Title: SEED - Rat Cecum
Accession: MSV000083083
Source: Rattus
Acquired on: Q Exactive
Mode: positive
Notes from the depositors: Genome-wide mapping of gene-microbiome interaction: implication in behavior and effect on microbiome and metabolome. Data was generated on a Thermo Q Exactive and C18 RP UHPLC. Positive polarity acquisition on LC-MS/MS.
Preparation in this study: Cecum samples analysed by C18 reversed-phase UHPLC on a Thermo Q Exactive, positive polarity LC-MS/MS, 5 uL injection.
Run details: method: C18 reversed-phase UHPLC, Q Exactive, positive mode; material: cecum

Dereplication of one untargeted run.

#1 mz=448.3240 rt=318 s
strong (>30%): 430.3136 [C27H44NOS+ loss of H2O] 75.0265 [C3H7S+]
medium (5-30%): 448.3239 [precursor] 431.3154 339.2687 [C24H35O+ loss of C3H11NOS] 321.2572 [C24H33+ loss of C3H13NO2S] 215.1790 [C16H23+] 201.1635 [C15H21+] 175.1482 [C13H19+] 174.0946 [C8H16NOS+] 161.1324 [C12H17+] 159.1163 [C12H15+] 149.1325 [C11H17+] 147.1169 [C11H15+] 135.1165 [C10H15+] 133.1007 [C10H13+] 121.1013 [C9H13+] 92.0528 [C3H10NS+] 81.0700 [C6H9+]
weak (<5%): 268.1721 239.1791 [C18H23+] 185.1326 [C14H17+] 177.1270 [C12H17O+] 173.1322 [C13H17+] 145.1011 [C11H13+] 119.0854 [C9H11+] 95.0853 [C7H11+] 93.0700 [C7H9+]
Call: Level 3: related to the [M+H-H2O]+ ion of Met-CDCA, CSCCC(NC(=O)CCC(C)C1CCC2C3C(O)CC4CC(O)CCC4(C)C3CCC12C)C(=O)O, with -C2H2O2 (-58.0055 Da). Ion formula C27H46NO2S+. The link is tentative.

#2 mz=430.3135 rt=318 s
strong (>30%): 430.3135 [precursor] 75.0265 [C3H7S+]
medium (5-30%): 339.2690 [C24H35O+ loss of C3H9NS] 321.2573 [C24H33+ loss of C3H11NOS] 215.1790 [C16H23+] 201.1639 [C15H21+] 177.1277 [C12H17O+] 175.1476 [C13H19+] 174.0950 [C8H16NOS+] 173.1325 [C13H17+] 161.1325 [C12H17+] 159.1167 [C12H15+] 149.1328 [C11H17+] 147.1163 [C11H15+] 135.1168 [C10H15+] 133.1011 [C10H13+] 121.1011 [C9H13+] 119.0854 [C9H11+] 107.0854 [C8H11+] 95.0856 [C7H11+] 92.0528 [C3H10NS+] 81.0700 [C6H9+]
weak (<5%): 382.3107 [C26H40NO+ loss of CH4S] 189.1633 145.1013 [C11H13+] 109.1010 [C8H13+] 105.0698 93.0699 [C7H9+]
Call: Best ion formula, uncertain: C27H44NOS+. Estimated probability 0.81.

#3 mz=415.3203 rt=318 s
strong (>30%): 415.3196 [precursor] 397.3109 [C27H41O2+ loss of H2O] 375.2502 303.2317 [C20H31O2+ loss of C7H12O] 213.1644 [C16H21+] 161.1325 [C12H17+] 159.1168 [C12H15+] 147.1168 [C11H15+] 145.1011 [C11H13+] 133.1013 [C10H13+] 119.0856 [C9H11+] 109.1013 [C8H13+] 107.0854 [C8H11+] 105.0698 [C8H9+]
medium (5-30%): 397.2665 289.2153 [C19H29O2+ loss of C8H14O] 227.1789 [C17H23+ loss of C10H20O3] 215.1800 [C16H23+] 199.1473 [C15H19+] 187.1479 [C14H19+] 135.1168 [C10H15+] 131.0854 [C10H11+] 121.1010 [C9H13+] 118.0864 97.1010 [C7H13+] 95.0856 [C7H11+] 93.0699 [C7H9+] 81.0700 [C6H9+]
Call: The ion is C27H43O3+. Class: Steroids and steroid derivatives. Estimated probability 0.99.
